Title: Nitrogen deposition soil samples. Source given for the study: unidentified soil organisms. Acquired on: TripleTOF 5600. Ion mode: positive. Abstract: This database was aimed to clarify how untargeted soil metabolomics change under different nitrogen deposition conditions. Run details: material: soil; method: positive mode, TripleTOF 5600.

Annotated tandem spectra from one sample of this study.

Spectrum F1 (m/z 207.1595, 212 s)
**W (0-5%)** 43.0217,59.0495,63.0477,83.0877,105.0702,119.0866,149.0484,207.1581 [C10H23O4+ (precursor)]
**M (5-20%)** 41.0446,55.0567,57.0717,101.0949 [C6H13O+ from *CCOCCCC],133.0876 [C6H13O3+ from *CCOCCOCCO],151.0978 [C6H15O4+ from *OCCOCCOCCO]
**Vs (50-100%)** 45.0369,89.0609 [C4H9O2+ from *CCOCCO]
Annotation: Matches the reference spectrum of Triethylene glycol monobutyl ether. Formula C10H22O4, ion [M+H]+, structure CCCCOCCOCCOCCO. Isomers are not excluded. (Organooxygen compounds)

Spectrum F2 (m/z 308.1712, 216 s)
**W (0-5%)** 41.0415,45.0366,81.0731,132.8819,155.0572,205.1008
**M (5-20%)** 43.0192 [C2H3O+],83.0497 [C5H7O+],84.9577,105.0539 [C4H9O3+],160.9891,187.0974 [C9H15O4+],205.1107,290.1374,291.1974
**S (20-50%)** 59.0505 [C3H7O+],155.0707 [C8H11O3+],173.0815 [C8H13O4+]
**Vs (50-100%)** 69.0345 [C4H5O+],87.0454 [C4H7O2+],101.0611 [C5H9O2+],119.0691
Annotation: Ion C13H26NO7+, likely [M+NH4]+ of C13H22O7; structure open. Class: Carboxylic acids and derivatives.
Candidates for C13H22O7 [M+NH4]+, with the chance of each: COC(=O)CC(C)OC(=O)CC(C)OC(=O)CC(C)O, p=46% | something else, p=54%

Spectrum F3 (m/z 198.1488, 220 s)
**M (5-20%)** 41.0446,69.0704 [C5H9+],95.0553,97.0645 [C6H9O+],105.0694 [C8H9+ (loss of C3H11NO2)],109.1001 [C8H13+ (loss of C3H7NO2)],119.0864 [C9H11+ (loss of C2H9NO2)],145.1031 [C11H13+ (loss of 2 H2O + NH3)],181.1227 [C11H17O2+ (loss of NH3)]
**S (20-50%)** 55.0573,57.0344 [C3H5O+],81.0708 [C6H9+],83.0502 [C5H7O+],107.0857 [C8H11+ (loss of C3H9NO2)],121.1019 [C9H13+ (loss of C2H7NO2)],163.1093
**Vs (50-100%)** 67.0565,77.0388 [C6H5+],79.0552 [C6H7+],91.0543 [C7H7+],93.0703 [C7H9+],135.1168 [C10H15+ (loss of CH5NO2)]
Annotation: Ion formula C11H20NO2+; adduct and structure open.

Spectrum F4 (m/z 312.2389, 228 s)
**W (0-5%)** 41.0435,55.0563,73.0679,79.0529,87.0459 [C4H7O2+],105.0684,117.0950,151.0895,151.0990,211.0630,271.0932
**M (5-20%)** 57.0717,177.1095,189.1510,239.1475 [C10H23O6+ (loss of C4H11N)],251.1854 [C12H27O5+ (loss of C2H7NO)]
**S (20-50%)** 45.0368,101.0967 [C6H13O+],133.0851 [C6H13O3+],145.1205
**Vs (50-100%)** 89.0606 [C4H9O2+],295.2129 [C14H31O6+ (loss of NH3)]
Annotation: Ion C14H34NO6+, likely [M+NH4]+ of C14H30O6; structure open. Class: Organooxygen compounds.
Candidates for C14H30O6 [M+NH4]+, with the chance of each: 2-[2-[2-[2-(2-butoxyethoxy)ethoxy]ethoxy]ethoxy]ethanol, CCCCOCCOCCOCCOCCOCCO, p=46% | something else, p=54%

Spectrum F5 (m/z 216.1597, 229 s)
**M (5-20%)** 41.0460,43.0582,83.0505 [C5H7O+],83.0881,97.0656 [C6H9O+],109.1033,111.1179 [C8H15+]
**S (20-50%)** 55.0574,79.0553 [C6H7+],81.0703 [C6H9+],91.0550 [C7H7+],96.0822 [C6H10N+],107.0858 [C8H11+],170.1499
**Vs (50-100%)** 67.0549 [C5H7+],69.0720,93.0709 [C7H9+],135.1168 [C10H15+ (loss of CH7NO3)],152.1432 [C10H18N+ (loss of CH2O2 + H2O)],153.1290 [C10H17O+ (loss of CH5NO2)],180.1376 [C11H18NO+ (loss of 2 H2O)],198.1498 [C11H20NO2+ (loss of H2O)]
Annotation: Ion C11H22NO3+, likely [M+H]+ of C11H21NO3; structure open. Class: Fatty Acyls.
Candidates for C11H21NO3 [M+H]+, with the chance of each: 11-amino-11-oxoundecanoic acid, NC(=O)CCCCCCCCCC(=O)O (in silico), p=18% | something else, p=82%

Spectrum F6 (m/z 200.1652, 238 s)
**M (5-20%)** 41.0416,65.0423,69.0727,77.0394 [C6H5+],84.9625,85.0663 [C5H9O+],91.0553 [C7H7+],93.0702 [C7H9+],105.0692 [C8H9+ (loss of C3H13NO2)],109.1043,112.9585,119.0867 [C9H11+ (loss of C2H11NO2)],121.1026 [C9H13+ (loss of C2H9NO2)],123.0785,123.1192,165.1323
**S (20-50%)** 55.0567,79.0551 [C6H7+],147.1174 [C11H15+ (loss of 2 H2O + NH3)]
**Vs (50-100%)** 67.0567,81.0715 [C6H9+],95.0868 [C7H11+]
Annotation: Ion formula C11H22NO2+; adduct and structure open.

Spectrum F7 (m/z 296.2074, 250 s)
**W (0-5%)** 80.0495,83.0841,87.0530,195.1302
**M (5-20%)** 46.0665,55.0614,57.0735,149.0229,151.0961 [C6H15O4+],195.1188,279.1841
**S (20-50%)** 45.0363,101.0967 [C6H13O+],133.0864 [C6H13O3+],145.1223 [C8H17O2+],177.1093,251.1848 [C12H27O5+ (loss of CH3NO)]
**Vs (50-100%)** 73.0292 [C3H5O2+],89.0610 [C4H9O2+]
Annotation: Ion C13H30NO6+, likely [M+NH4]+ of C13H26O6; structure open.
Candidates for C13H26O6 [M+NH4]+, with the chance of each: CCCCOCCOCCOCCOCCOC=O (in silico), p=22% | something else, p=78%

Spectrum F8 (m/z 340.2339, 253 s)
**W (0-5%)** 55.0537,84.9617,99.0455 [C5H7O2+],109.1001,117.0906,305.1678
**M (5-20%)** 46.0682,57.0723,101.0951 [C6H13O+],145.0658 [C10H9O+],177.1118 [C8H17O4+],189.1425,239.1495 [C10H23O6+],251.1915,308.1123
**S (20-50%)** 45.0371,133.0857 [C6H13O3+],145.1235 [C8H17O2+],340.2324 [C15H34NO7+ (precursor)]
**Vs (50-100%)** 73.0295 [C3H5O2+],89.0598 [C4H9O2+],295.2100 [C14H31O6+ (loss of CH3NO)]
Annotation: Ion C15H34NO7+, likely [M+NH4]+ of C15H30O7; structure open.
Candidates for C15H30O7 [M+NH4]+, with the chance of each: CCCCOCCOCCOCCOCCOCCOC=O (in silico), p=23% | something else, p=77%

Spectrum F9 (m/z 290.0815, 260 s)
**W (0-5%)** 84.9610,121.0305,156.8884,191.0773
**M (5-20%)** 107.0510,168.0459 [C11H6NO+],178.0774,189.0674,190.0612,204.0822 [C15H10N+ (loss of C3H2O3)],205.0896,206.0940,207.0819 [C15H11O+ (loss of C3HNO2)],216.0829 [C16H10N+ (loss of C2H2O3)],217.0877,233.0828,234.0912 [C16H12NO+ (loss of C2O2)],244.0752 [C17H10NO+ (loss of CH2O2)],261.0797,272.0723 [C18H10NO2+ (loss of H2O)]
**S (20-50%)** 262.0866 [C17H12NO2+ (loss of CO)]
**Vs (50-100%)** 290.0813 [C18H12NO3+ (precursor)]
Annotation: Ion C18H12NO3+, likely [M+H]+ of C18H11NO3; structure open.
Candidates for C18H11NO3 [M+H]+, with the chance of each: O=C1C(=O)c2c([nH]c3ccccc23)C1=Cc1ccc(O)cc1, p=13% | something else, p=87%

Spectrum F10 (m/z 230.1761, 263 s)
**M (5-20%)** 77.0422,84.0854,121.1021 [C9H13+],184.1590
**S (20-50%)** 55.0550 [C4H7+],57.0714 [C4H9+],69.0715 [C5H9+],79.0551 [C6H7+],81.0720,83.0855 [C6H11+],91.0552 [C7H7+],97.0650 [C6H9O+],107.0839,111.0807 [C7H11O+],113.9636,184.1667
**Vs (50-100%)** 93.0703 [C7H9+],149.1312,166.1580 [C11H20N+ (loss of CH2O2 + H2O)],167.1462,194.1543 [C12H20NO+ (loss of 2 H2O)],212.1652 [C12H22NO2+ (loss of H2O)]
Annotation: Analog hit: Dodecanedioic acid | O=C(O)CCCCCCCCCCC(=O)O | [M+H]+ | delta -0.9840 | +HN -O. Likely C12H23NO3, observed as [M+H]+. The link is tentative.

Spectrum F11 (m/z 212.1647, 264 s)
**M (5-20%)** 57.0711 [C4H9+],110.0966 [C7H12N+],212.1660 [C12H22NO2+ (precursor)]
**S (20-50%)** 41.0433,67.0569,77.0403,95.0866 [C7H11+],97.0656 [C6H9O+],100.0762,121.1025 [C9H13+ (loss of C3H9NO2)],167.1443 [C11H19O+ (loss of CH3NO)],194.1512
**Vs (50-100%)** 55.0564,69.0716 [C5H9+],79.0552 [C6H7+],81.0711 [C6H9+],83.0866 [C6H11+],91.0549 [C7H7+],93.0705 [C7H9+],107.0855 [C8H11+],149.1326 [C11H17+ (loss of CH5NO2)],166.1589 [C11H20N+ (loss of CH2O2)]
Annotation: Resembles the [M+H-H2O]+ spectrum of Dodecanedioic acid (O=C(O)CCCCCCCCCCC(=O)O, m/z 213.1485); the precursor differs by +HN -O. That gives C12H22NO2+. The link is tentative. May be an in-source fragment of F10.

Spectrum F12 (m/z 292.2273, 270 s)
**S (20-50%)** 67.0549 [C5H7+],79.0548 [C6H7+],81.0702 [C6H9+],97.0647 [C6H9O+],109.0649 [C7H9O+],119.0839,121.1006 [C9H13+],123.0822 [C8H11O+],129.0694 [C10H9+],133.1023 [C10H13+],149.0967 [C10H13O+],159.1154,173.1349
**Vs (50-100%)** 91.0557 [C7H7+],95.0868 [C7H11+],105.0698 [C8H9+],107.0853 [C8H11+],115.0555 [C9H7+],131.0869 [C10H11+],145.1028 [C11H13+],257.1888 [C18H25O+ (loss of H2O + NH3)],275.2003 [C18H27O2+ (loss of NH3)]
Annotation: Ion formula C18H30NO2+; adduct and structure open.
Candidates for C18H26O2 [M+NH4]+, with the chance of each: CC(=O)C1(C)CCC2C3CCC(=O)C=C3CCC2C1C, p=15% | CC(=O)C=CC=C(C)C=CC12OC1(C)CCCC2(C)C, p=13% | CC1(C)C(=O)CCC2(C)C3=CCCCC3(C=O)CCC12, p=7% | CC1(C)C2=CCC3C(=O)CCCC3(C)C(=O)CC1CC2, p=4% | CC(CC#CC1(C)CO1)C1CCC2C(=O)CCCC21C, p=3% | something else, p=58%

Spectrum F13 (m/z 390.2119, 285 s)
**W (0-5%)** 46.0698,55.0595,73.0507,99.0455,107.0883,119.0890,133.0660,237.0875,268.9957,357.0692
**M (5-20%)** 83.0502 [C5H7O+],101.0575,111.0439 [C6H7O2+],127.0717,129.0570,183.0998,201.1102,227.1224,245.1393 [C12H21O5+]
**S (20-50%)** 155.0705 [C8H11O3+]
**Vs (50-100%)** 173.0810 [C8H13O4+],373.1855 [C18H29O8+ (loss of NH3)]
Annotation: Ion C18H32NO8+, likely [M+NH4]+ of C18H28O8; structure open. Class: Carboxylic acids and derivatives.
Candidates for C18H28O8 [M+NH4]+, with the chance of each: O=C1CCCCC(=O)OCCOC(=O)CCCCC(=O)OCCCCO1 (in silico), p=11% | something else, p=89%

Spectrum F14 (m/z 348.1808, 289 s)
**W (0-5%)** 77.0403,93.0703 [C7H9+],119.0481,119.0849,131.0494 [C9H7O+],171.0834,225.1049,239.1143,251.1031
**M (5-20%)** 79.0548 [C6H7+],91.0552 [C7H7+],117.0722,121.0654 [C8H9O+],145.0645 [C10H9O+],147.0798 [C10H11O+],159.0811 [C11H11O+],181.0864 [C10H13O3+],207.1016 [C12H15O3+]
**S (20-50%)** 105.0708 [C8H9+],107.0505 [C7H7O+],163.0748 [C10H11O2+]
**Vs (50-100%)** 133.0653 [C9H9O+]
Annotation: Ion formula C19H26NO5+; adduct and structure open.

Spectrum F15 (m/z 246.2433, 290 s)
**W (0-5%)** 41.0419,42.0380,43.0575,44.0525,45.0436,57.0720,68.0528,71.0874,84.9591,85.1023 [C6H13+],87.0456 [C4H7O2+],184.2042,200.1990,202.2116
**M (5-20%)** 70.0668,88.0764,102.0917,106.0873,228.2330 [C14H30NO+ (loss of H2O)]
**Vs (50-100%)** 246.2434 [C14H32NO2+ (precursor)]
Annotation: Ion formula C14H32NO2+; adduct and structure open.

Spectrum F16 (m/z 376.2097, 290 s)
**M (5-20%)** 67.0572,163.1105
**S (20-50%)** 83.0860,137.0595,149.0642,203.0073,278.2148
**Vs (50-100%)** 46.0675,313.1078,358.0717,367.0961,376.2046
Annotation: Unassigned.

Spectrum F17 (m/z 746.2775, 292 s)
**W (0-5%)** 145.0249,487.1720
**M (5-20%)** 137.0571,323.1581,337.1039
**Vs (50-100%)** 177.0555 [C10H9O3+],291.1039 [C19H15O3+],323.1306 [C20H19O4+],517.1839 [C30H29O8+]
Annotation: Ion C40H44NO13+, likely [M+NH4]+ of C40H40O13; structure open.
Candidates for C40H40O13 [M+NH4]+, with the chance of each: COc1cc(C=CC(=O)OCCC(O)c2cc(OC)c3c(c2)C(COC(=O)C=Cc2ccc(O)c(OC)c2)C(c2ccc(O)c(OC)c2)O3)ccc1O (in silico), p=14% | COc1cc(C=CC(=O)OCC=Cc2ccc(OC(COC(=O)C=Cc3ccc(O)c(OC)c3)C(O)c3ccc(O)c(OC)c3)c(OC)c2)ccc1O (in silico), p=5% | something else, p=81%

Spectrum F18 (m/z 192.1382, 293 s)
**W (0-5%)** 44.0159,55.0196,100.0765,100.9310,101.9452
**M (5-20%)** 72.0470
**S (20-50%)** 65.0400 [C5H5+],192.1374 [C12H18NO+ (precursor)]
**Vs (50-100%)** 91.0545 [C7H7+],119.0494 [C8H7O+ (loss of C4H11N)]
Annotation: Ion formula C12H18NO+; adduct and structure open. Class: Benzene and substituted derivatives.

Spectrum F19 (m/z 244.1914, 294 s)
**M (5-20%)** 41.0415,91.0560 [C7H7+],109.1001 [C8H13+]
**S (20-50%)** 67.0576,69.0721,77.0399 [C6H5+],79.0553 [C6H7+],93.0695 [C7H9+],95.0850 [C7H11+],97.0661 [C6H9O+],97.1019 [C7H13+],107.0863 [C8H11+],111.0813 [C7H11O+],121.1002 [C9H13+],163.1474 [C12H19+ (loss of CH7NO3)],173.1299
**Vs (50-100%)** 55.0558 [C4H7+],81.0716 [C6H9+],83.0859 [C6H11+],180.1744 [C12H22N+ (loss of CH2O2 + H2O)],208.1673,226.1814 [C13H24NO2+ (loss of H2O)]
Annotation: Ion C13H26NO3+, likely [M+H]+ of C13H25NO3; structure open. Class: Fatty Acyls.
Candidates for C13H25NO3 [M+H]+, with the chance of each: 13-amino-13-oxotridecanoic acid, NC(=O)CCCCCCCCCCCC(=O)O (in silico), p=19% | something else, p=81%

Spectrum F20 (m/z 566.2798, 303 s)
**M (5-20%)** 87.0444 [C4H7O2+],101.0613 [C5H9O2+],119.0694 [C5H11O3+],187.0948,241.0997 [C19H13+],241.1119,332.2142,359.1780,377.1976,431.1980,531.3096
**S (20-50%)** 173.0822 [C8H13O4+],205.1076 [C9H17O5+],259.1177 [C12H19O6+],291.1479,345.1624,377.1788 [C17H29O9+],566.2869 [C25H44NO13+ (precursor)]
**Vs (50-100%)** 69.0352 [C4H5O+],155.0699 [C8H11O3+],463.2208 [C21H35O11+],549.2530 [C25H41O13+ (loss of NH3)]
Annotation: Ion formula C25H44NO13+; adduct and structure open.

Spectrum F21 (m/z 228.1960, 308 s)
**M (5-20%)** 41.0414,65.0412,69.0716 [C5H9+],77.0399 [C6H5+],91.0549 [C7H7+],93.0707 [C7H9+],97.0637 [C6H9O+],97.1009 [C7H13+],105.0701 [C8H9+],119.0849 [C9H11+],133.1038,151.1454,193.1599 [C13H21O+ (loss of H2O + NH3)],228.1964 [C13H26NO2+ (precursor)]
**S (20-50%)** 55.0565,79.0554 [C6H7+],83.0865 [C6H11+],109.1014 [C8H13+],175.1482 [C13H19+ (loss of 2 H2O + NH3)]
**Vs (50-100%)** 67.0560 [C5H7+],81.0708 [C6H9+],95.0859 [C7H11+]
Annotation: Ion formula C13H26NO2+; adduct and structure open.

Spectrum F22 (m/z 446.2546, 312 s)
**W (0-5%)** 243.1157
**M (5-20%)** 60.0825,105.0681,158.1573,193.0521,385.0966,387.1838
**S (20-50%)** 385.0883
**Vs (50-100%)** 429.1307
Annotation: Unknown.

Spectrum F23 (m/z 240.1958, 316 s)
**M (5-20%)** 43.0567,69.0700 [C5H9+],83.0490 [C5H7O+],83.0860 [C6H11+],105.0710 [C8H9+],117.0730,119.0855 [C9H11+],123.0792,131.0849 [C10H11+],187.1474 [C14H19+ (loss of 2 H2O + NH3)]
**S (20-50%)** 55.0555 [C4H7+],67.0552 [C5H7+],77.0392 [C6H5+],91.0535 [C7H7+],93.0696 [C7H9+],107.0867 [C8H11+],109.1008 [C8H13+],121.0996,145.1002 [C11H13+ (loss of C3H13NO2)]
**Vs (50-100%)** 79.0557 [C6H7+],81.0700 [C6H9+],95.0855 [C7H11+]
Annotation: Ion formula C14H26NO2+; adduct and structure open.

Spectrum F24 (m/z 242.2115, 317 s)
**M (5-20%)** 41.0429,71.0516,84.9614,93.0725,107.0868 [C8H11+],113.0919,119.0851 [C9H11+],133.1008 [C10H13+],147.1172 [C11H15+ (loss of C3H13NO2)],189.1662 [C14H21+ (loss of 2 H2O + NH3)]
**S (20-50%)** 43.0224,55.0568,67.0560 [C5H7+],69.0709 [C5H9+],79.0552 [C6H7+],83.0859 [C6H11+],97.1007 [C7H13+],123.1154
**Vs (50-100%)** 81.0710 [C6H9+],95.0870 [C7H11+],109.1033,225.1889
Annotation: Ion formula C14H28NO2+; adduct and structure open.

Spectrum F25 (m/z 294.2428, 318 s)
**S (20-50%)** 55.0572,79.0559 [C6H7+],95.0857 [C7H11+],97.0668,97.1025 [C7H13+],105.0704 [C8H9+],107.0874 [C8H11+],109.1009 [C8H13+],119.0861 [C9H11+],121.1021 [C9H13+],125.0951 [C8H13O+],135.1156,153.1301,175.1500 [C13H19+],241.2017
**Vs (50-100%)** 67.0565,81.0719,91.0558 [C7H7+],93.0717 [C7H9+],133.1007 [C10H13+],277.2155 [C18H29O2+ (loss of NH3)],294.2432 [C18H32NO2+ (precursor)]
Annotation: Ion formula C18H32NO2+; adduct and structure open.
